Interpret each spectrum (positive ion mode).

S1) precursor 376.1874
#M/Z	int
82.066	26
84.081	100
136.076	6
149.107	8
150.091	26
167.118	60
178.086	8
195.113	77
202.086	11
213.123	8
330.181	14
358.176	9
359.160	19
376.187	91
C19H26N3O5+; most likely C19H25N3O5 as [M+H]+. No structure assigned. Retention time: 1.5 min.
Assigned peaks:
  376.187 C19H26N3O5+ precursor
  359.160 C19H23N2O5+
  358.176 C19H24N3O4+
  330.181 C18H24N3O3+
  213.123 C10H17N2O3+
  202.086 C12H12NO2+
  195.113 C10H15N2O2+
  178.086 C10H12NO2+
  167.118 C9H15N2O+
  150.091 C9H12NO+
  149.107 C9H13N2+
  136.076 C8H10NO+
  84.081 C5H10N+
  82.066 C5H8N+

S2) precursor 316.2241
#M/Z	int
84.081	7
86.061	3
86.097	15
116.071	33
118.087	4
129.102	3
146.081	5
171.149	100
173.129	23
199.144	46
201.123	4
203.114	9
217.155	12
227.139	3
C15H30N3O4+; most likely C15H29N3O4 as [M+H]+. No structure assigned. Retention time: 1.5 min.
Assigned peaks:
  217.155 C10H21N2O3+
  199.144 C10H19N2O2+
  173.129 C8H17N2O2+
  171.149 C9H19N2O+
  146.081 C6H12NO3+
  116.071 C5H10NO2+
  86.097 C5H12N+
  84.081 C5H10N+
Chance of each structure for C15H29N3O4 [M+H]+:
  0.27 CC(C)C(N)C(=O)NC(C(=O)NC(C(=O)O)C(C)C)C(C)C
  0.73 none of these

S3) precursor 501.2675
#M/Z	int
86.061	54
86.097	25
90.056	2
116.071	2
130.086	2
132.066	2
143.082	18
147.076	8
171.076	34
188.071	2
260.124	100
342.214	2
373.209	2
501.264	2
Ion formula C21H37N6O8+; adduct and structure open. Class: Carboxylic acids and derivatives. Retention time: 1.5 min.
Assigned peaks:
  501.264 C21H37N6O8+ precursor
  260.124 C10H18N3O5+
  171.076 C7H11N2O3+
  147.076 C5H11N2O3+
  143.082 C6H11N2O2+
  86.097 C5H12N+
  86.061 C4H8NO+

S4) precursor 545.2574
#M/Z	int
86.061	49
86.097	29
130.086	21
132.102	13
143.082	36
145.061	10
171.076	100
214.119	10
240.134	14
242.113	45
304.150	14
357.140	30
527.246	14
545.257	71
C22H37N6O10+; most likely C22H36N6O10 as [M+H]+. No structure assigned. Retention time: 1.5 min.
Assigned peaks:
  545.257 C22H37N6O10+ precursor
  527.246 C22H35N6O9+
  357.140 C14H21N4O7+
  304.150 C12H22N3O6+
  242.113 C10H16N3O4+
  240.134 C11H18N3O3+
  214.119 C9H16N3O3+
  171.076 C7H11N2O3+
  145.061 C5H9N2O3+
  143.082 C6H11N2O2+
  132.102 C6H14NO2+
  130.086 C6H12NO2+
  86.097 C5H12N+
  86.061 C4H8NO+

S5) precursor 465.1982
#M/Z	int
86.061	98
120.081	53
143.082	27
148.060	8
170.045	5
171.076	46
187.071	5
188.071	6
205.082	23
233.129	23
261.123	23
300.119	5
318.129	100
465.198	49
C21H29N4O8+; most likely C21H28N4O8 as [M+H]+. No structure assigned. Class: Carboxylic acids and derivatives. Retention time: 1.5 min.
Assigned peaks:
  465.198 C21H29N4O8+ precursor
  318.129 C12H20N3O7+
  300.119 C12H18N3O6+
  261.123 C14H17N2O3+
  233.129 C13H17N2O2+
  205.082 C7H13N2O5+
  188.071 C11H10NO2+
  187.071 C7H11N2O4+
  171.076 C7H11N2O3+
  170.045 C7H8NO4+
  148.060 C5H10NO4+
  143.082 C6H11N2O2+
  120.081 C8H10N+
  86.061 C4H8NO+
Chance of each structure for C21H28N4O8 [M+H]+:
  0.21 NC(Cc1ccccc1)C(=O)N1CC(O)CC1C(=O)NCC(=O)NC(CCC(=O)O)C(=O)O (in silico)
  0.79 none of these

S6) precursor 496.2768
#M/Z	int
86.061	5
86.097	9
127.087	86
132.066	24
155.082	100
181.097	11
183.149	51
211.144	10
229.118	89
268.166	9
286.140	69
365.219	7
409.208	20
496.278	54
C23H38N5O7+; most likely C23H37N5O7 as [M+H]+. No structure assigned. Class: Polypeptides. Retention time: 1.5 min.
Assigned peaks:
  496.278 C23H38N5O7+ precursor
  409.208 C19H29N4O6+
  365.219 C18H29N4O4+
  286.140 C12H20N3O5+
  268.166 C13H22N3O3+
  229.118 C10H17N2O4+
  211.144 C11H19N2O2+
  183.149 C10H19N2O+
  181.097 C9H13N2O2+
  155.082 C7H11N2O2+
  132.066 C5H10NO3+
  127.087 C6H11N2O+
  86.097 C5H12N+
  86.061 C4H8NO+
Chance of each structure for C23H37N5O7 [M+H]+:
  0.08 CC(C)CC(NC(=O)C1CCCN1)C(=O)NCC(=O)N1CCCC1C(=O)N1CC(O)CC1C(=O)O (in silico)
  0.03 CCC(C)C(NC(=O)C1CCCN1)C(=O)NCC(=O)N1CCCC1C(=O)N1CC(O)CC1C(=O)O (in silico)
  0.89 none of these

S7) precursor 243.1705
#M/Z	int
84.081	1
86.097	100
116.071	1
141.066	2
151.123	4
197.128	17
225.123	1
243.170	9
Ion formula C12H23N2O3+; adduct and structure open. Class: Carboxylic acids and derivatives. Retention time: 1.5 min.
Assigned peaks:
  243.170 C12H23N2O3+ precursor
  197.128 C10H17N2O2+
  86.097 C5H12N+

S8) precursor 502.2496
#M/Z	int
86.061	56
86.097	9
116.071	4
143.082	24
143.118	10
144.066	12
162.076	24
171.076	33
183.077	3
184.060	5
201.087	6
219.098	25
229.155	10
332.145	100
C21H36N5O9+; most likely C21H35N5O9 as [M+H]+. No structure assigned. Retention time: 1.6 min.
Assigned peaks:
  332.145 C13H22N3O7+
  229.155 C11H21N2O3+
  219.098 C8H15N2O5+
  201.087 C8H13N2O4+
  184.060 C8H10NO4+
  171.076 C7H11N2O3+
  162.076 C6H12NO4+
  144.066 C6H10NO3+
  143.118 C7H15N2O+
  143.082 C6H11N2O2+
  116.071 C5H10NO2+
  86.097 C5H12N+
  86.061 C4H8NO+

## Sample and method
Source: Alteromonas
Acquired on: Q Exactive
Medium: iron-supplemented medium
Extract: PPL SPE, acidified to pH 2
Method: native ESI with post-column iron addition
Genotype: wild type
Study: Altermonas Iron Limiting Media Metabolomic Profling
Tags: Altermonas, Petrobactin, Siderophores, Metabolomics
